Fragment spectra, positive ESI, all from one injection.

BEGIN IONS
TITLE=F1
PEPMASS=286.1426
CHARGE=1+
286.1442 100 C17H20NO3+ precursor
201.0545 82 C12H9O3+ from *C(=O)C=CC=Cc1ccc2c(c1)OCO2
115.0548 21 C9H7+
135.0439 18 C8H7O2+
143.0494 15 C10H7O+
171.0439 12 C11H7O2+
173.0598 5 C11H9O2+ from *C=CC=Cc1ccc2c(c1)OCO2
159.0439 4 C10H7O2+
END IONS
C17H19NO3, seen as [M+H]+. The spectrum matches Piperine, O=C(C=CC=Cc1ccc2c(c1)OCO2)N1CCCCC1 (MSI level 2). Belongs to Alkaloids and derivatives. tR 0.6 min.

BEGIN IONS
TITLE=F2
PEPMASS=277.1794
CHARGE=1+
277.1790 100 C17H25O3+ precursor
235.1676 29 C15H23O2+ (loss of C2H2O)
183.1153 17 C14H15+ (loss of C3H10O3)
159.1154 15 C12H15+
98.9757 10
159.0813 10 C11H11O+
221.1160 9 C13H17O3+ (loss of C4H8)
131.0854 9 C10H11+
217.1568 9 C15H21O+ (loss of C2H4O2)
175.1092 8
177.0909 7 C11H13O2+
161.0957 7 C11H13O+
203.1053 7 C13H15O2+ (loss of C4H10O)
259.1674 6 C17H23O2+ (loss of H2O)
END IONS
The ion is C17H25O3+. (p = 0.97). tR 1.0 min.

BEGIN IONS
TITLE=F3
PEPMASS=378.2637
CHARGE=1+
100.1116 100 C6H14N+
378.2597 44 C22H36NO4+ precursor
256.9671 13
257.9674 12
83.0842 10 C6H11+
185.0795 6 C9H13O4+
214.9487 5
263.2007 4
END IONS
Likely formula C22H35NO4 ([M+H]+, ion C22H36NO4+). Class: Benzene and substituted derivatives. (p = 0.91). tR 1.1 min.

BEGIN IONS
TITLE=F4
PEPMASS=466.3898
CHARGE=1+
449.3621 100 C28H49O4+ (loss of NH3)
431.3516 94 C28H47O3+ (loss of H2O + NH3)
413.3413 73 C28H45O2+ (loss of 2 H2O + NH3)
403.3565 64 C27H47O2+ (loss of CH5NO2)
466.3904 26 C28H52NO4+ precursor
279.2307 21 C18H31O2+
389.3431 17 C26H45O2+ (loss of C2H7NO2)
395.3302 12 C28H43O+ (loss of H9NO3)
225.1826 7
95.0878 6
385.3468 6 C27H45O+ (loss of CH7NO3)
163.1482 6 C12H19+
189.1634 6 C14H21+
161.1313 6 C12H17+
END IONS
The ion is C28H52NO4+. (p = 1.00). tR 2.0 min.

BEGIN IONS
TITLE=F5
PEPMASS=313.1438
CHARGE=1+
149.0230 100 C8H5O3+
91.0551 81 C7H7+
205.0858 21 C12H13O3+
313.1439 15 C19H21O4+ precursor
239.0690 3
END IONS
The ion is C19H21O4+. Class: Benzene and substituted derivatives. (p = 1.00). tR 1.1 min.

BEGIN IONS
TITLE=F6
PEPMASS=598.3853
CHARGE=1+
598.3851 100 C32H57NO7P+ precursor
511.3594 25
435.2443 22
184.0735 18 C5H15NO4P+
538.3256 10 C29H49NO6P+ (loss of C3H8O)
580.3734 10 C32H55NO6P+ (loss of H2O)
580.4362 9
538.3383 8
473.2610 6
104.1083 4
580.4786 3
563.4626 3
532.3255 3
185.0759 3
END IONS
LPC 24:5, C32H56NO7P, [M+H]+; lysophosphatidylcholine by its class-specific fragments. tR 2.1 min.

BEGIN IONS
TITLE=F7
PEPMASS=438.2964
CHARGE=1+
438.2973 100 C21H45NO6P+ precursor
266.2835 34 C18H36N+
284.2943 15 C18H38NO+
239.1479 15
420.2881 13 C21H43NO5P+ (loss of H2O)
421.3528 9
133.0847 4
364.2619 3 C18H39NO4P+ (loss of C3H6O2)
89.0609 2
155.0095 2 C3H8O5P+
378.1310 1
395.2540 1
420.3586 1
403.3186 1
END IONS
[M+H]+ of C21H44NO6P. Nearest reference: LPE O-16:1; the fit is partial. Class: ether lysophosphatidylethanolamine. tR 2.0 min.

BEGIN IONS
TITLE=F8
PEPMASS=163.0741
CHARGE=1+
105.0337 100 C7H5O+ (loss of C3H6O)
163.0749 55 C10H11O2+ precursor
77.0394 49 C6H5+ (loss of C4H6O2)
53.0417 7
95.0499 7 C6H7O+ (loss of C4H4O)
50.0222 5
51.0243 4
END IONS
The ion is C10H11O2+. (p = 1.00). tR 1.0 min.
Ranked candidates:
  Allyl benzoate, C=CCOC(=O)c1ccccc1 as [M+H]+, p=32%
  Benzoylacetone, CC(=O)CC(=O)c1ccccc1 as [M+H]+, p=7%
  cyclopropyl benzoate, O=C(OC1CC1)c1ccccc1 as [M+H]+, p=4%
  3-hydroxypropyl benzoate, O=C(OCCCO)c1ccccc1 as [M+H-H2O]+, p=3%
  2-hydroxypropyl benzoate, CC(O)COC(=O)c1ccccc1 as [M+H-H2O]+, p=3%
  other, p=51%

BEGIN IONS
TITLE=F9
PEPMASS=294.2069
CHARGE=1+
221.1163 100 C13H17O3+ (loss of C4H11N)
161.0947 65 C11H13O+
203.1054 47
277.1790 31 C17H25O3+ (loss of NH3)
294.2068 28 C17H28NO3+ precursor
179.1061 15 C11H15O2+
165.0545 14 C9H9O3+
175.1109 9 C12H15O+
277.2324 7
238.1431 6 C13H20NO3+ (loss of C4H8)
146.0772 5
133.1097 5
137.0598 5 C8H9O2+
57.0729 4
END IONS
The ion is C17H28NO3+. (p = 1.00). tR 0.9 min.

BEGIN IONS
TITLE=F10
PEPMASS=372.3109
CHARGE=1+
263.2365 100 C18H31O+
337.2739 54 C21H37O3+ (loss of H2O + NH3)
245.2259 46 C18H29+
355.2836 43 C21H39O4+ (loss of NH3)
372.3108 23 C21H42NO4+ precursor
283.2618 16 C18H35O2+ (loss of C3H7NO2)
81.0707 10 C6H9+
161.1319 9 C12H17+
123.1169 8 C9H15+
149.1325 7 C11H17+
133.1011 7 C10H13+
175.1469 7 C13H19+
95.0855 7 C7H11+
121.1009 6 C9H13+
END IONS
The ion is C21H42NO4+. Class: Fatty Acyls. (p = 1.00). tR 2.3 min.

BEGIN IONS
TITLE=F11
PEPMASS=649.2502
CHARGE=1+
649.2512 100 C33H37N4O10+ precursor
301.1182 41 C16H17N2O4+
299.1386 23 C17H19N2O3+
631.2391 12 C33H35N4O9+ (loss of H2O)
331.1288 12 C17H19N2O5+
255.1128 11 C15H15N2O2+
531.2239 11
349.1396 11 C17H21N2O6+
231.1122 10 C13H15N2O2+
427.1496 9 C22H23N2O7+
445.1606 8
589.2296 8 C31H33N4O8+ (loss of C2H4O2)
513.2126 8
283.1075 7 C16H15N2O3+
END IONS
Likely formula C33H36N4O10 ([M+H]+, ion C33H37N4O10+). Class: Tetrapyrroles and derivatives. (p = 0.93). tR 0.4 min.

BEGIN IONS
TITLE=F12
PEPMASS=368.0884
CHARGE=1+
368.0874 100 C16H16F2N3O3S+ precursor
152.0700 18 C8H10NO2+ from *Cc1nccc(OC)c1OC
184.0415 16
92.0498 8
122.0589 7 C7H8NO+
335.1096 4
285.9745 3
138.0529 3
185.0505 2
320.0837 2 C15H12F2N3O3+ (loss of CH4S)
202.9696 2
334.0979 2 C16H14F2N3O3+ (loss of H2S)
120.9650 2
203.9713 2
END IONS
Level 2: Pantoprazole sulfide | C16H15F2N3O3S | [M+H]+ | O(c1ccc2[nH]c(SCc3nccc(OC)c3OC)nc2c1)C(F)F. tR 0.5 min.

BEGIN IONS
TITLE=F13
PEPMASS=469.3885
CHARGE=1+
469.3895 100 C28H53O5+ precursor
433.3672 89 C28H49O3+ (loss of 2 H2O)
415.3572 88 C28H47O2+ (loss of 3 H2O)
291.2313 17
451.3790 15 C28H51O4+ (loss of H2O)
367.3571 14 C24H47O2+
397.3463 12 C28H45O+ (loss of H8O4)
349.3470 9 C24H45O+
349.1663 8
405.3728 6 C27H49O2+ (loss of CH2O2 + H2O)
309.2430 5 C19H33O3+
263.2360 4 C18H31O+
331.3359 4 C24H43+
133.1009 3
END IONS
Likely formula C28H52O5 ([M+H]+, ion C28H53O5+). (p = 0.87). tR 1.5 min.

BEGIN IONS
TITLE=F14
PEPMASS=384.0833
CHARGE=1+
200.0372 100
138.0547 83
384.0826 39 C16H16F2N3O4S+ precursor
153.0780 26
136.0388 8 C7H6NO2+
152.0712 4
END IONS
C16H15F2N3O4S, seen as [M+H]+. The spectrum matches Pantoprazole, COc1ccnc(CS(=O)c2nc3ccc(OC(F)F)cc3[nH]2)c1OC (MSI level 2). Compound class: Benzimidazoles. tR 0.5 min.

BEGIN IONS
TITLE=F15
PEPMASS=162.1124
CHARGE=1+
162.1118 100 C7H16NO3+ precursor
102.0907 21 C5H12NO+ (loss of C2H4O2)
120.9659 21
80.9474 16
103.0392 15 C4H7O3+ (loss of C3H9N)
85.0292 11 C4H5O2+ (loss of C3H11NO)
60.0826 7
60.0475 5
58.0657 4 C3H8N+
102.1262 3
58.0775 3
64.0145 2
59.0746 2
57.0337 2 C3H5O+
END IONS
The ion is C7H16NO3+. (p = 1.00). tR 0.4 min.

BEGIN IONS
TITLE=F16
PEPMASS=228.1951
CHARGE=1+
228.1958 100 C13H26NO2+ precursor
95.0865 45 C7H11+
175.1478 41 C13H19+ (loss of 2 H2O + NH3)
193.1586 41 C13H21O+ (loss of H2O + NH3)
133.1008 31 C10H13+ (loss of C3H13NO2)
81.0708 27 C6H9+
67.0557 26
55.0561 25
211.1701 25 C13H23O2+ (loss of NH3)
109.1015 21 C8H13+
151.1475 17 C11H19+ (loss of C2H7NO2)
83.0872 15
93.0720 9
97.1029 8
END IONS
The ion is C13H26NO2+. (p = 1.00). tR 0.5 min.

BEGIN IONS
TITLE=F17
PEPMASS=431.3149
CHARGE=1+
431.3153 100 C27H43O4+ precursor
395.2946 25 C27H39O2+ (loss of 2 H2O)
413.3068 13 C27H41O3+ (loss of H2O)
377.2816 10 C27H37O+ (loss of 3 H2O)
317.2376 7
269.1897 7 C19H25O+
367.2961 7
211.1477 5 C16H19+
177.1260 5 C12H17O+
97.0649 4 C6H9O+
295.2013 4
317.2539 4
95.0848 4 C7H11+
349.0000 3
END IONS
The ion is C27H43O4+. (p = 1.00). tR 0.8 min.

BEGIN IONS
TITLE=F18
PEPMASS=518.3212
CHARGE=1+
459.2486 100 C21H41NaO7P+ (loss of C3H9N)
518.3221 85 C24H50NNaO7P+ precursor
313.2745 15 C19H37O3+
104.1075 15 C5H14NO+
146.9814 10 C2H5NaO4P+
END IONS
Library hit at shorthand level: LPC 16:0 | C24H50NO7P | [M+Na]+. Class: lysophosphatidylcholine. tR 1.6 min.

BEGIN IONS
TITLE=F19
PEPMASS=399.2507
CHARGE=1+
399.2494 100 C18H40O7P+ precursor
299.1613 36 C12H28O6P+
199.0717 22 C6H16O5P+
317.1143 7
338.9647 7
85.0294 6
256.9645 4
340.2545 4
143.0104 4 C2H8O5P+
356.9798 3
101.0956 3 C6H13O+
381.2975 3
57.0709 3 C4H9+
298.2065 2
END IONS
Level 3: C18H39O7P | [M+H]+ | Tri(butoxyethyl)phosphate or isomer | O(CCOCCCC)P(=O)(OCCOCCCC)OCCOCCCC The spectrum does not separate it from CCCCOC(C)OP(=O)(OC(C)OCCCC)OC(C)OCCCC. Belongs to Organic acids and derivatives / Organic phosphoric acids and derivatives. tR 1.1 min.

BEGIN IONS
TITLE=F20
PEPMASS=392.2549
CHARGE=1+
392.2526 100 C21H34N3O4+ precursor
308.1954 52 C16H26N3O3+ (loss of C5H8O)
374.2419 39 C21H32N3O3+ (loss of H2O)
207.1115 11 C11H15N2O2+
224.1372 8
57.0717 6
376.2577 4
149.0230 3 C8H5O3+
END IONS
Ion formula probably C21H34N3O4+. (p = 0.75). tR 0.8 min.

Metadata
Source: Homo sapiens
Preparation in this study: Serum lipid extraction.
Sample: method: LC-QTOF positive mode; clinical group: secondary progressive multiple sclerosis; material: serum
Dataset: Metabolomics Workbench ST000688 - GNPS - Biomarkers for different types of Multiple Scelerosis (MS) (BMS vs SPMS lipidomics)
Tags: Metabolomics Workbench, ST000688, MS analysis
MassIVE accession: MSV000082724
